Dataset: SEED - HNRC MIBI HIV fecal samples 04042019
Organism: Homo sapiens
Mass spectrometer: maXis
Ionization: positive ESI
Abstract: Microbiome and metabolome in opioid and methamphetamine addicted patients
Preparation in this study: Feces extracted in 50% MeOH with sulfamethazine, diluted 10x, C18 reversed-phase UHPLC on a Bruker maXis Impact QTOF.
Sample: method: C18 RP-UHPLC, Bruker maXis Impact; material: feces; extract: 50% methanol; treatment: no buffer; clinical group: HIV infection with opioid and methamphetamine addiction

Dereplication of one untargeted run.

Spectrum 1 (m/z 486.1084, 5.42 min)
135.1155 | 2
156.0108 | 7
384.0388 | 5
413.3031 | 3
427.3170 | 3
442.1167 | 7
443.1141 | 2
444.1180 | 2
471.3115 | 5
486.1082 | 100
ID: C23H23ClFNNaO6+; most likely C23H23ClFNO6 as [M+Na]+. No structure assigned. Likely class: Quinolines and derivatives. Another ion of the same compound would help confirm this.
Fragment ions: m/z 486.1082 C23H23ClFNNaO6+ precursor | m/z 444.1180 C23H23ClNO6+ (FNa lost) | m/z 442.1167 C22H23ClFNNaO4+ (CO2 lost) | m/z 135.1155 C10H15+

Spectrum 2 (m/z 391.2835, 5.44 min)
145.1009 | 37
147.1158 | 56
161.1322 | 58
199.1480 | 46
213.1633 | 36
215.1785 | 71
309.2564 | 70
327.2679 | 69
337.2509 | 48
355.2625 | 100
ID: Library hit: 12-Ketolithocholic acid; C24H38O4; [M+H]+; CC(CCC(=O)O)C1CCC2C3CCC4CC(O)CCC4(C)C3CC(=O)C12C. (Lipids and lipid-like molecules > Steroids and steroid derivatives).
Fragment ions: m/z 355.2625 C24H35O2+ (2 H2O lost) | m/z 337.2509 C24H33O+ (3 H2O lost) | m/z 327.2679 C23H35O+ (CH2O2 + H2O lost) | m/z 309.2564 C23H33+ (CH6O4 lost) | m/z 215.1785 C16H23+ (C8H16O4 lost) | m/z 213.1633 C16H21+ (C8H18O4 lost) | m/z 199.1480 C15H19+ (C9H20O4 lost) | m/z 161.1322 C12H17+ | m/z 147.1158 C11H15+ | m/z 145.1009 C11H13+

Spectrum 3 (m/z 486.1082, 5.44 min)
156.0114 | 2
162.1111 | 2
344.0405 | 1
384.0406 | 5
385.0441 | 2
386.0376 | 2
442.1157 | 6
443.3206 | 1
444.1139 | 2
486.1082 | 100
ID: C23H23ClFNNaO6+; most likely C23H23ClFNO6 as [M+Na]+. No structure assigned. Likely class: Quinolines and derivatives. Another ion of the same compound would help confirm this.
Fragment ions: m/z 486.1082 C23H23ClFNNaO6+ precursor | m/z 442.1157 C22H23ClFNNaO4+ (CO2 lost) | m/z 386.0376 C17H14ClNNaO6+ (C6H9F lost) | m/z 162.1111 C7H16NO3+

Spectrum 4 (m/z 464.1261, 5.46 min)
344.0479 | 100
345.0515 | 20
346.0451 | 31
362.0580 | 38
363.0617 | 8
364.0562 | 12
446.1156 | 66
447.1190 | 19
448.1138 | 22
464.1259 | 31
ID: C23H24ClFNO6+; most likely C23H23ClFNO6 as [M+H]+. No structure assigned. Likely class: Quinolines and derivatives.
Fragment ions: m/z 464.1259 C23H24ClFNO6+ precursor | m/z 446.1156 C23H22ClFNO5+ (H2O lost) | m/z 364.0562 C17H15ClNO6+ (C6H9F lost) | m/z 346.0451 C17H13ClNO5+ (C6H11FO lost) | m/z 344.0479 C18H12ClFNO3+ (C5H12O3 lost)
Candidates for C23H23ClFNO6 [M+H]+, with the chance of each: COc1cc2c(cc1Cc1cccc(Cl)c1F)c(=O)c(C(=O)O)cn2C(CO)C(C)CO (in silico) 0.18 | COc1cc(Cc2cccc(Cl)c2F)c2c(c1)N(C(CO)C(C)C)C(=O)C(C(=O)O)C2=O 0.03 | none of these 0.79

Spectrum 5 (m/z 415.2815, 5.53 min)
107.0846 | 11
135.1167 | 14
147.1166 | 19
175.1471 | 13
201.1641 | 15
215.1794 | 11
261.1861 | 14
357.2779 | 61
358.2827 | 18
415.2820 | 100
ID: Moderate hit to ChenoDeoxyCholic acid, CC(CCC(=O)O)C1CCC2C3C(O)CC4CC(O)CCC4(C)C3CCC12C; C24H40O4 as [M+Na]+. The formula is firmer than the structure. Ambiguous: Isodeoxycholic acid (CC(CCC(=O)O)C1CCC2C3C(O)CC4CCCCC4(C)C3CC(O)C12C) fits too.
Fragment ions: m/z 415.2820 C24H40NaO4+ precursor | m/z 357.2779 C24H37O2+ (H3NaO2 lost) | m/z 215.1794 C16H23+ | m/z 175.1471 C13H19+ | m/z 147.1166 C11H15+ | m/z 135.1167 C10H15+ | m/z 107.0846 C8H11+

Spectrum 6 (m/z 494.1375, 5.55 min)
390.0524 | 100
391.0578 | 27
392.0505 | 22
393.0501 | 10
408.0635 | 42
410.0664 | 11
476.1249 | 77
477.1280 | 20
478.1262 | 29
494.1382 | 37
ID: Precursor ion composition C23H18F2N7O4+; no structure assigned.
Fragment ions: m/z 494.1382 C23H18F2N7O4+ precursor | m/z 476.1249 C23H16F2N7O3+ (H2O lost) | m/z 408.0635 C18H8F2N7O3+ (C5H10O lost)

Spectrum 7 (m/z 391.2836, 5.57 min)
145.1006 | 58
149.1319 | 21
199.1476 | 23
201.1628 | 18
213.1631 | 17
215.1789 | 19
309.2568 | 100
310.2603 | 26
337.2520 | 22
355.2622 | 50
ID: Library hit: 12-Ketolithocholic acid; C24H38O4; [M+H]+; CC(CCC(=O)O)C1CCC2C3CCC4CC(O)CCC4(C)C3CC(=O)C12C. Class: Steroids and steroid derivatives.
Fragment ions: m/z 355.2622 C24H35O2+ (2 H2O lost) | m/z 337.2520 C24H33O+ (3 H2O lost) | m/z 309.2568 C23H33+ (CH6O4 lost) | m/z 215.1789 C16H23+ (C8H16O4 lost) | m/z 213.1631 C16H21+ (C8H18O4 lost) | m/z 201.1628 C15H21+ (C9H18O4 lost) | m/z 199.1476 C15H19+ (C9H20O4 lost) | m/z 149.1319 C11H17+ | m/z 145.1006 C11H13+

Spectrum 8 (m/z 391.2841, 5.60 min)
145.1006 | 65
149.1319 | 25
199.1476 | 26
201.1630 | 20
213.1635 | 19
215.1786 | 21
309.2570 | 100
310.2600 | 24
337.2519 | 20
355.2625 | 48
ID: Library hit: 12-Ketolithocholic acid; C24H38O4; [M+H]+; CC(CCC(=O)O)C1CCC2C3CCC4CC(O)CCC4(C)C3CC(=O)C12C.
Fragment ions: m/z 355.2625 C24H35O2+ (2 H2O lost) | m/z 337.2519 C24H33O+ (3 H2O lost) | m/z 309.2570 C23H33+ (CH6O4 lost) | m/z 215.1786 C16H23+ (C8H16O4 lost) | m/z 213.1635 C16H21+ (C8H18O4 lost) | m/z 201.1630 C15H21+ (C9H18O4 lost) | m/z 199.1476 C15H19+ (C9H20O4 lost) | m/z 149.1319 C11H17+ | m/z 145.1006 C11H13+

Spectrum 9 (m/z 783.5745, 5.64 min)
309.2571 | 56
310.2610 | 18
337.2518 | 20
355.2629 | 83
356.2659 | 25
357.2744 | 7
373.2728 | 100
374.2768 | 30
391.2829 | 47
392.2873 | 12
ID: No confident match or formula.

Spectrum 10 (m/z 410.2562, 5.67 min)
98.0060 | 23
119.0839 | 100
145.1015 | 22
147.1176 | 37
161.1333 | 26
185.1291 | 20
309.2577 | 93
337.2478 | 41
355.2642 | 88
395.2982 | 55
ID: Not annotated.

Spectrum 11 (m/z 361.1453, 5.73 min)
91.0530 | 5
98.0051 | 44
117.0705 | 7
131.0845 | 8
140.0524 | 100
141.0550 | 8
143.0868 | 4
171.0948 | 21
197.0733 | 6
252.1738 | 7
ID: Unassigned.

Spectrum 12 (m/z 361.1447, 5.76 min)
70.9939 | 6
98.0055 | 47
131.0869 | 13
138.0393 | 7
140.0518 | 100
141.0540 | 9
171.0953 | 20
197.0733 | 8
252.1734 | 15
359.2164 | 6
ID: No confident match or formula.

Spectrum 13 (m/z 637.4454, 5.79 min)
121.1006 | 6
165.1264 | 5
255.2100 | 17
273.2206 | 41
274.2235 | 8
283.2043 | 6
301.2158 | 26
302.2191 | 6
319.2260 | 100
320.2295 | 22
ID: The ion is C40H61O6+.
Fragment ions: m/z 319.2260 C20H31O3+ | m/z 301.2158 C20H29O2+ | m/z 283.2043 C20H27O+ | m/z 273.2206 C19H29O+ | m/z 255.2100 C19H27+ | m/z 165.1264 C11H17O+ | m/z 121.1006 C9H13+

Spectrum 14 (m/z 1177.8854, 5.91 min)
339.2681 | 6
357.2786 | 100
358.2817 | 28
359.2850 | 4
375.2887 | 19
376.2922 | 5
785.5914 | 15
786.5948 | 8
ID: Unassigned.

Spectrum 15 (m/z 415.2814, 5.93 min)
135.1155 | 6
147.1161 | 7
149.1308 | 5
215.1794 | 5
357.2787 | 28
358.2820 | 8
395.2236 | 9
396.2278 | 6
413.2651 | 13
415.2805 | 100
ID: [M+Na]+ of C24H40O4: Deoxycholic acid, CC(CCC(=O)O)C1CCC2C3CCC4CC(O)CCC4(C)C3CC(O)C12C, or an isomer much like it. Likely class: Steroids and steroid derivatives.
Fragment ions: m/z 415.2805 C24H40NaO4+ precursor | m/z 357.2787 C24H37O2+ (H3NaO2 lost) | m/z 215.1794 C16H23+ | m/z 147.1161 C11H15+ | m/z 135.1155 C10H15+
Candidates for C24H40O4 [M+Na]+, with the chance of each: Deoxycholic acid, CC(CCC(=O)O)C1CCC2C3CCC4CC(O)CCC4(C)C3CC(O)C12C 0.45 | CC(CCC(=O)O)C1CCC2C3CCC4CC(O)CCC4(C)C3C(O)CC12C 0.06 | ChenoDeoxyCholic acid, CC(CCC(=O)O)C1CCC2C3C(O)CC4CC(O)CCC4(C)C3CCC12C 0.05 | CC(CCC(=O)O)C1CC(O)C2C3CCC4CC(O)CCC4(C)C3CCC12C 0.03 | Avideoxycholic acid, CC(CCC(=O)O)C1C(O)CC2C3CCC4CC(O)CCC4(C)C3CCC21C 0.03 | none of these 0.38

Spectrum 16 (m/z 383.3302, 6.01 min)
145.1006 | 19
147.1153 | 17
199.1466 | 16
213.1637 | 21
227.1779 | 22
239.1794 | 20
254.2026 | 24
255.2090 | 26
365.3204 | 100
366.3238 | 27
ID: C27H43O+; most likely C27H46O3 as [M+H-2H2O]+. No structure assigned. Likely class: Steroids and steroid derivatives.
Fragment ions: m/z 365.3204 C27H41+ (H2O lost) | m/z 255.2090 C19H27+ (C8H16O lost) | m/z 254.2026 C19H26+• | m/z 239.1794 C18H23+ (C9H20O lost) | m/z 227.1779 C17H23+ (C10H20O lost) | m/z 213.1637 C16H21+ (C11H22O lost) | m/z 199.1466 C15H19+ (C12H24O lost) | m/z 147.1153 C11H15+ | m/z 145.1006 C11H13+

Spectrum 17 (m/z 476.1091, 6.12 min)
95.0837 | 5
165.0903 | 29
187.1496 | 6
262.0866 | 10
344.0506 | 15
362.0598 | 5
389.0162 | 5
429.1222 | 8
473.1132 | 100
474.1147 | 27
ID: Unassigned.

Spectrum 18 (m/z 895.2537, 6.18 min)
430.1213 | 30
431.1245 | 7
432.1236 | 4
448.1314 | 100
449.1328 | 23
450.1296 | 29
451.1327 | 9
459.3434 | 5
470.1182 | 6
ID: Unknown.

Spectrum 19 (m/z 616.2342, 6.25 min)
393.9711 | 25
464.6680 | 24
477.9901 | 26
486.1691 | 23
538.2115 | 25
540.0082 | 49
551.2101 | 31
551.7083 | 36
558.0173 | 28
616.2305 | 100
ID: Not annotated.

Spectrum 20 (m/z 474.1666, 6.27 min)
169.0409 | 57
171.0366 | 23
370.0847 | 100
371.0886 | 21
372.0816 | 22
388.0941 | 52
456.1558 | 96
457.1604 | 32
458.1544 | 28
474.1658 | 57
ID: No annotation.

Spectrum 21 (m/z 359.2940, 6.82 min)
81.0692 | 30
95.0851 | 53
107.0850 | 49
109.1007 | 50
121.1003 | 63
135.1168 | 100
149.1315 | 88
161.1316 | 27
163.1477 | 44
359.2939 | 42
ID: The ion is C24H39O2+. Likely class: Steroids and steroid derivatives.
Fragment ions: m/z 359.2939 C24H39O2+ precursor | m/z 163.1477 C12H19+ (C12H20O2 lost) | m/z 161.1316 C12H17+ (C12H22O2 lost) | m/z 149.1315 C11H17+ | m/z 135.1168 C10H15+ | m/z 121.1003 C9H13+ | m/z 109.1007 C8H13+ | m/z 107.0850 C8H11+ | m/z 95.0851 C7H11+ | m/z 81.0692 C6H9+

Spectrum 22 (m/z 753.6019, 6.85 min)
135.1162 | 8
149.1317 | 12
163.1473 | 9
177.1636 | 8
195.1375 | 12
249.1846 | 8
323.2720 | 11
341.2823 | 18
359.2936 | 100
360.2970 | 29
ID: The ion is C48H81O6+. Likely class: Steroids and steroid derivatives.
Fragment ions: m/z 359.2936 C24H39O2+ | m/z 341.2823 C24H37O+ | m/z 323.2720 C24H35+ | m/z 249.1846 C16H25O2+ | m/z 195.1375 C12H19O2+ | m/z 177.1636 C13H21+ | m/z 163.1473 C12H19+ | m/z 149.1317 C11H17+ | m/z 135.1162 C10H15+

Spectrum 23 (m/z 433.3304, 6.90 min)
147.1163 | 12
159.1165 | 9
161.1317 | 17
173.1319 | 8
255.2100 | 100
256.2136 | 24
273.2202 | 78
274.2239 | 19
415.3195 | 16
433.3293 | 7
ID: The ion is C27H45O4+.
Fragment ions: m/z 433.3293 C27H45O4+ precursor | m/z 415.3195 C27H43O3+ (H2O lost) | m/z 273.2202 C19H29O+ (C8H16O3 lost) | m/z 255.2100 C19H27+ (C8H18O4 lost) | m/z 173.1319 C13H17+ | m/z 161.1317 C12H17+ | m/z 159.1165 C12H15+ | m/z 147.1163 C11H15+

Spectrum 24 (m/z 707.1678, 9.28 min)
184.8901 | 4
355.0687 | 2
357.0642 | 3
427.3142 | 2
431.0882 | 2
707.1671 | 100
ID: No annotation.

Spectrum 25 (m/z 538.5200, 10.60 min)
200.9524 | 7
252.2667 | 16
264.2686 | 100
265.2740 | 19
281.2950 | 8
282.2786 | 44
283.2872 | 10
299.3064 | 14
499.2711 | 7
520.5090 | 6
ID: [M+H]+ of Cer 18:1;O2/16:0, C34H67NO3 (rule-based lipid annotation).
Fragment ions: m/z 520.5090 C34H66NO2+ (H2O lost) | m/z 282.2786 C18H36NO+ | m/z 264.2686 C18H34N+ | m/z 252.2667 C17H34N+

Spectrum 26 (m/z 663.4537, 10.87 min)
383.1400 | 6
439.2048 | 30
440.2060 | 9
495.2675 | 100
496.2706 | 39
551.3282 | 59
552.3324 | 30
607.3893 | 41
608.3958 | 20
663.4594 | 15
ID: Neutral formula C42H63O4P ([M+H]+); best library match Tris(2,4-di-tert-butylphenyl)phosphate, SMILES c1(C(C)(C)C)ccc(OP(=O)(Oc2ccc(C(C)(C)C)cc2C(C)(C)C)Oc2ccc(C(C)(C)C)cc2C(C)(C)C)c(C(C)(C)C)c1.
Fragment ions: m/z 608.3958 C38H57O4P+• | m/z 607.3893 C38H56O4P+ (C4H8 lost) | m/z 552.3324 C34H49O4P+• | m/z 551.3282 C34H48O4P+ (C8H16 lost) | m/z 383.1400 C22H24O4P+
